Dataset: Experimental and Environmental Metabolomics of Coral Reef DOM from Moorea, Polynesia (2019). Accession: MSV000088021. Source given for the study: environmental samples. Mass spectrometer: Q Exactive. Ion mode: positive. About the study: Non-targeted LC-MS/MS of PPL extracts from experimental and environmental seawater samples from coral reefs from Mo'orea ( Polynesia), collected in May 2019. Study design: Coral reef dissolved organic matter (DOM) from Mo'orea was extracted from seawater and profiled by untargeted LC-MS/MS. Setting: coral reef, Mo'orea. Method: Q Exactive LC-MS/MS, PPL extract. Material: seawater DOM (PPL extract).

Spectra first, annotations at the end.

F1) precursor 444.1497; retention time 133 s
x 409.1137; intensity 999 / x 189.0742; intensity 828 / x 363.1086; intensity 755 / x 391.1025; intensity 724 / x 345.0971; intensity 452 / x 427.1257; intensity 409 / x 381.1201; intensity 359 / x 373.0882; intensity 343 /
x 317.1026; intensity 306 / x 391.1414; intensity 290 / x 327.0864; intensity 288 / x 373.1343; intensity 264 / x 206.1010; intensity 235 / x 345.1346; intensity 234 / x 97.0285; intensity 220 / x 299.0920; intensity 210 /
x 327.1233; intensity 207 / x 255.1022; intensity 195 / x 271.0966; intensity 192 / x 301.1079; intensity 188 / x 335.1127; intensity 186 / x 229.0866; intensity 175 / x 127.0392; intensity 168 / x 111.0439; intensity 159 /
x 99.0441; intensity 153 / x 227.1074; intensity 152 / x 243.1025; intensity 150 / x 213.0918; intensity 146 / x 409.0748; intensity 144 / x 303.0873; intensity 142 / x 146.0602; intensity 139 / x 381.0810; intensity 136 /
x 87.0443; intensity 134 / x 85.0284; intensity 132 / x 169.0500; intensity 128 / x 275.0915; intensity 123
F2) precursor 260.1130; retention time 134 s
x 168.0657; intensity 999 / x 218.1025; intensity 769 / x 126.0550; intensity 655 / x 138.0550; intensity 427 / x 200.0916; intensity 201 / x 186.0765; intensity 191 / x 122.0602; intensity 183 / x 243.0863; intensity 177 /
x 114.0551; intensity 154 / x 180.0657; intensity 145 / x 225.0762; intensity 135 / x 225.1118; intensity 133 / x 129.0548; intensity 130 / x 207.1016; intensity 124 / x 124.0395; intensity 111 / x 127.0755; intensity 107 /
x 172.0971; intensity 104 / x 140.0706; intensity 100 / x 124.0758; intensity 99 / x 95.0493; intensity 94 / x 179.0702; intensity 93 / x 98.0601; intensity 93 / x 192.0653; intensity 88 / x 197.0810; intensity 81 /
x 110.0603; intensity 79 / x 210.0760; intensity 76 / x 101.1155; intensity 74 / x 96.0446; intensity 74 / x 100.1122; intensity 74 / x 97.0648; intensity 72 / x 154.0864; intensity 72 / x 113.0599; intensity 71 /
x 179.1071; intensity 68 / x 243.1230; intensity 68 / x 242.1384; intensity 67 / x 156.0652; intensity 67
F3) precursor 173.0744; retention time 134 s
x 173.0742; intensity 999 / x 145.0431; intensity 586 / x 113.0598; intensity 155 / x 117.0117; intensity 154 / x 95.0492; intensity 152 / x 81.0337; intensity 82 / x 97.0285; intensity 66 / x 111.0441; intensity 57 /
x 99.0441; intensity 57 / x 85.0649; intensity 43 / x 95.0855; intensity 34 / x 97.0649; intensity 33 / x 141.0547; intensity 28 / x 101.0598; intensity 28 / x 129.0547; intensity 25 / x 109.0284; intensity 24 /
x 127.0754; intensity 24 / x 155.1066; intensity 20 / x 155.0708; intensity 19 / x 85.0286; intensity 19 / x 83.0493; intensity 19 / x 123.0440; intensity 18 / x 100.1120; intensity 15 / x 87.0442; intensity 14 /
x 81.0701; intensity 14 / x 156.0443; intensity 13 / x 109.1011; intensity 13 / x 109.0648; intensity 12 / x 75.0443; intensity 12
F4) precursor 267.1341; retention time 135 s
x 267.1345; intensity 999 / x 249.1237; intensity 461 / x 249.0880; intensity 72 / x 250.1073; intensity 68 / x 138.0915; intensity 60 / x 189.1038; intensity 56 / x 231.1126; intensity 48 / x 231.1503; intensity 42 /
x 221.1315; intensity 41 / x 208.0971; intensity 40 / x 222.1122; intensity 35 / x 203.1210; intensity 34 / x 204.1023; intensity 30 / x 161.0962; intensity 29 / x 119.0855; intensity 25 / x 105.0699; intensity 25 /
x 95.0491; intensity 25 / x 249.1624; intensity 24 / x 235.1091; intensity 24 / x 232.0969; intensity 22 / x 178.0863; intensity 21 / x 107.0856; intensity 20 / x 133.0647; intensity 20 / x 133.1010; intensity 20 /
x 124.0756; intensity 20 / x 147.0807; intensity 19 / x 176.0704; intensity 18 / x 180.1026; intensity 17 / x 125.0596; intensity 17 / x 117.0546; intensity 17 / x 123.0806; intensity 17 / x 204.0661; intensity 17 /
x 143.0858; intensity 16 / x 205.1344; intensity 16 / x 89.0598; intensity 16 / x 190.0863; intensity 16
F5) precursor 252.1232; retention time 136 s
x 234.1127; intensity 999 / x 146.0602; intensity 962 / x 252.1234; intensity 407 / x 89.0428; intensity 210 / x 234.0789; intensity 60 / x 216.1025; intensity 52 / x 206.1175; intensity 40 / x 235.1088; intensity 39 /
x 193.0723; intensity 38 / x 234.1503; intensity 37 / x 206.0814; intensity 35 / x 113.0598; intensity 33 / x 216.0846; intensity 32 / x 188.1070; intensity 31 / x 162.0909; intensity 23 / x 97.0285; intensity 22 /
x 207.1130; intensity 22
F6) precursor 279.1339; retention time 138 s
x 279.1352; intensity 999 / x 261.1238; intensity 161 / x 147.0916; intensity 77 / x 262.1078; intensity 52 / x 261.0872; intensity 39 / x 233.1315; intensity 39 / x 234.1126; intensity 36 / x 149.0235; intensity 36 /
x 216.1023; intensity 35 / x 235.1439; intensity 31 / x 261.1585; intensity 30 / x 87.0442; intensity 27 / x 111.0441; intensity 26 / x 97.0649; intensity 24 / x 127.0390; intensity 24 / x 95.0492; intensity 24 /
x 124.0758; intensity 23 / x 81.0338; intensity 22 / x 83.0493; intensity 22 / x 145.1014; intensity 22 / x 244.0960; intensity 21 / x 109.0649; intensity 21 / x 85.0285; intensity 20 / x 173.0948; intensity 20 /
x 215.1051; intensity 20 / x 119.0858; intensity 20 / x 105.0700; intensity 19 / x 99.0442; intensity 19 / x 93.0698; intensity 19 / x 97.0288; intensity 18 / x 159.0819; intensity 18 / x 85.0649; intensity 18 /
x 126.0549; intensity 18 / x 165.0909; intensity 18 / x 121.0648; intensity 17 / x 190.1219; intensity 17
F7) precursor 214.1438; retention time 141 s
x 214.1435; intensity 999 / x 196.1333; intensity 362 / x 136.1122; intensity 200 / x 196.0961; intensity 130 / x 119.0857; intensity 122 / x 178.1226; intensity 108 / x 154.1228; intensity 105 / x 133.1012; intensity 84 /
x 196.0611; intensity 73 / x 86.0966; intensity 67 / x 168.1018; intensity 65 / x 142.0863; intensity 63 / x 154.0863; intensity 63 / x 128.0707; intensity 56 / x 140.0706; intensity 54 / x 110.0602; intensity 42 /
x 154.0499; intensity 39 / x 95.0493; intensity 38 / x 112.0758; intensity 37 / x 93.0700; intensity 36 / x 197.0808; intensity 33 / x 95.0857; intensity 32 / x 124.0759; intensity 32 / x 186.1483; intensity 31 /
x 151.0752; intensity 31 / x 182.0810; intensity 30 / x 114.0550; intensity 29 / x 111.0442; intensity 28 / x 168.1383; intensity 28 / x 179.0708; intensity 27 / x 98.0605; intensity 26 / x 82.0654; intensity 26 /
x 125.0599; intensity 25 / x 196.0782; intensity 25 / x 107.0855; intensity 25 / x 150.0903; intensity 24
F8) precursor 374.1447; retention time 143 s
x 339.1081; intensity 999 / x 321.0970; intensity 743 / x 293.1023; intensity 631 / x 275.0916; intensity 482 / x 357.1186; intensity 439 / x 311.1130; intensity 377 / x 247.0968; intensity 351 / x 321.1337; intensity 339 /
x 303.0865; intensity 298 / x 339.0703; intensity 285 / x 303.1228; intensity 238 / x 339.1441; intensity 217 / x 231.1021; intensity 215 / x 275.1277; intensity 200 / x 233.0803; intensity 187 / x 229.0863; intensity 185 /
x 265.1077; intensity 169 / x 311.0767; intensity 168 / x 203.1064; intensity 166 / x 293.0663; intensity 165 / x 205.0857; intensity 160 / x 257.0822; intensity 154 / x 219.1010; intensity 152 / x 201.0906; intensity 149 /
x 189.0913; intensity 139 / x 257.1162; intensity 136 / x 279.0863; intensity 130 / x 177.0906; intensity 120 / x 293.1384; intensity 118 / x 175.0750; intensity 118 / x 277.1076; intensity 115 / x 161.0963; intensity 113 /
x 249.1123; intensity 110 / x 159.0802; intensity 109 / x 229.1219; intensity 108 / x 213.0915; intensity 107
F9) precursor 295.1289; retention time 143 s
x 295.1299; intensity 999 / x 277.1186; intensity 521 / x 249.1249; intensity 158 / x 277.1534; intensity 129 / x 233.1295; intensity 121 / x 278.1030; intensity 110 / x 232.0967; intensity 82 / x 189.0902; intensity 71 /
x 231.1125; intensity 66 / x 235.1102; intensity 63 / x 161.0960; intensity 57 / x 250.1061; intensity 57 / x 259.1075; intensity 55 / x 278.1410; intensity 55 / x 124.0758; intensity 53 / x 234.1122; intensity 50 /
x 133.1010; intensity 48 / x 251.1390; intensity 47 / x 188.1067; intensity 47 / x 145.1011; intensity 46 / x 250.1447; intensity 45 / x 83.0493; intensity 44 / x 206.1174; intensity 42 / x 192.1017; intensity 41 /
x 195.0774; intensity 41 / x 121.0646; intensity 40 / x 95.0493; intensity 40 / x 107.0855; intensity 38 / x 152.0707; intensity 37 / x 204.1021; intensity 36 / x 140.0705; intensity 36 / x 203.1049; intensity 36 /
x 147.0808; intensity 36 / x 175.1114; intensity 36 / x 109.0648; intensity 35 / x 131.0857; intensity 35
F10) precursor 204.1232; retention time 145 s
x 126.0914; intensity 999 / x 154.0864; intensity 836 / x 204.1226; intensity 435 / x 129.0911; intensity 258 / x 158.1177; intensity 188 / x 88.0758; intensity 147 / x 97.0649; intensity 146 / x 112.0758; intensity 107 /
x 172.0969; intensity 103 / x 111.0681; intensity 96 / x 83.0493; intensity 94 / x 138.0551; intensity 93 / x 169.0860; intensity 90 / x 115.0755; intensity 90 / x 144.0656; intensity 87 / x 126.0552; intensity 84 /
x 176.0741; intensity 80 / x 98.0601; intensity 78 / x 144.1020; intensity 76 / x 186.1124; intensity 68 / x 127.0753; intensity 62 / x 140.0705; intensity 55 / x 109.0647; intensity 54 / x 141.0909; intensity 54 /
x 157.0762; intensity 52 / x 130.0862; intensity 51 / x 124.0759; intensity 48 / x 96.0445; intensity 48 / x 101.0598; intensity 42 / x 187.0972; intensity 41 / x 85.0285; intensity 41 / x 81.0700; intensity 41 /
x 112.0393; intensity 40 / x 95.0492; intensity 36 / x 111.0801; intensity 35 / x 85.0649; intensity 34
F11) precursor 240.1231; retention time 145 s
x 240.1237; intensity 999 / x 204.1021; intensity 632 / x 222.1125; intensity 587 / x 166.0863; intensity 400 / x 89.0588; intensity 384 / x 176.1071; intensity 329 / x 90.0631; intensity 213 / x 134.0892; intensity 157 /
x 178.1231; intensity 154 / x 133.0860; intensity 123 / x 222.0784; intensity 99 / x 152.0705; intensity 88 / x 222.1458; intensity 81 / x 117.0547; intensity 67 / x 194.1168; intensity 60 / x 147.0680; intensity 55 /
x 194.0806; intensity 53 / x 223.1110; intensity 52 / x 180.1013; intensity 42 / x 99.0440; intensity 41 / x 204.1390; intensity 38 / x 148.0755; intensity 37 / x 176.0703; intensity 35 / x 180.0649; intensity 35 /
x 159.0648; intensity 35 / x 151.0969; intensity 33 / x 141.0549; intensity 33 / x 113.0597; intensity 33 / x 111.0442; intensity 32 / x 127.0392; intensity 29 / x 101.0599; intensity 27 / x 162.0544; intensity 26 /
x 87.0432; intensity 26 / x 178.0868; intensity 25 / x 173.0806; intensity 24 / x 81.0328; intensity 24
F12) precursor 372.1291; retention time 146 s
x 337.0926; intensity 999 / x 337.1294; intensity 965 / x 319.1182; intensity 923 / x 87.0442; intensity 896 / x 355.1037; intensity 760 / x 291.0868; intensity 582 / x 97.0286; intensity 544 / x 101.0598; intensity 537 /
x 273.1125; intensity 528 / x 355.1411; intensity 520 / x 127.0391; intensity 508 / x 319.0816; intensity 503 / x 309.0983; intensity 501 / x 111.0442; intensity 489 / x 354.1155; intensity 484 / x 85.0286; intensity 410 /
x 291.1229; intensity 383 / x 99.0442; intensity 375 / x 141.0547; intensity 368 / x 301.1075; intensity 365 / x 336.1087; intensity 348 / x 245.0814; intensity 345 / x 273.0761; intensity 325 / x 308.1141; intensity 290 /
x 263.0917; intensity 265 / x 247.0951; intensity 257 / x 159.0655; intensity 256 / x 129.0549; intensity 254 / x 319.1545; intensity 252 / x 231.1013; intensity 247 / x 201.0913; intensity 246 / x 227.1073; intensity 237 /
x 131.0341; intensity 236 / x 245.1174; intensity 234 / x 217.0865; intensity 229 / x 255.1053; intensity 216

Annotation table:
F1 (444.1497): Peaks explained: 409.1137 C19H21O10+, 363.1086 C18H19O8+. Likely formula C19H22O11 ([M+NH4]+, ion C19H26NO11+).
F2 (260.1130): Ion formula C11H18NO6+; adduct and structure open.
F3 (173.0744): Likely formula C7H12N2OS ([M+H]+, ion C7H13N2OS+).
F4 (267.1341): Main product ions: 250.1073 C13H16NO4+, 249.1237 C13H17N2O3+, 138.0915 C8H12NO+. Ion formula C13H19N2O4+; adduct and structure open.
F5 (252.1232): Fragments: 234.1127 C13H16NO3+, 216.1025 C13H14NO2+, 206.1175 C12H16NO2+, 146.0602 C9H8NO+. Likely formula C13H17NO4 ([M+H]+, ion C13H18NO4+).
F6 (279.1339): Ion formula C14H19N2O4+; adduct and structure open.
F7 (214.1438): Peaks explained: 196.1333 C11H18NO2+, 178.1226 C11H16NO+, 136.1122 C9H14N+, 119.0857 C9H11+. Ion formula C11H20NO3+; adduct and structure open.
F8 (374.1447): Likely formula C16H20O9 ([M+NH4]+, ion C16H24NO9+).
F9 (295.1289): Ion formula C14H19N2O5+; adduct and structure open.
F10 (204.1232): Main product ions: 154.0864 C8H12NO2+, 129.0911 C7H13O2+. Ion formula C9H18NO4+; adduct and structure open.
F11 (240.1231): Likely formula C12H17NO4 ([M+H]+, ion C12H18NO4+).
F12 (372.1291): Peaks explained: 337.0926 C16H17O8+, 87.0442 C4H7O2+. Ion formula C16H22NO9+; adduct and structure open.
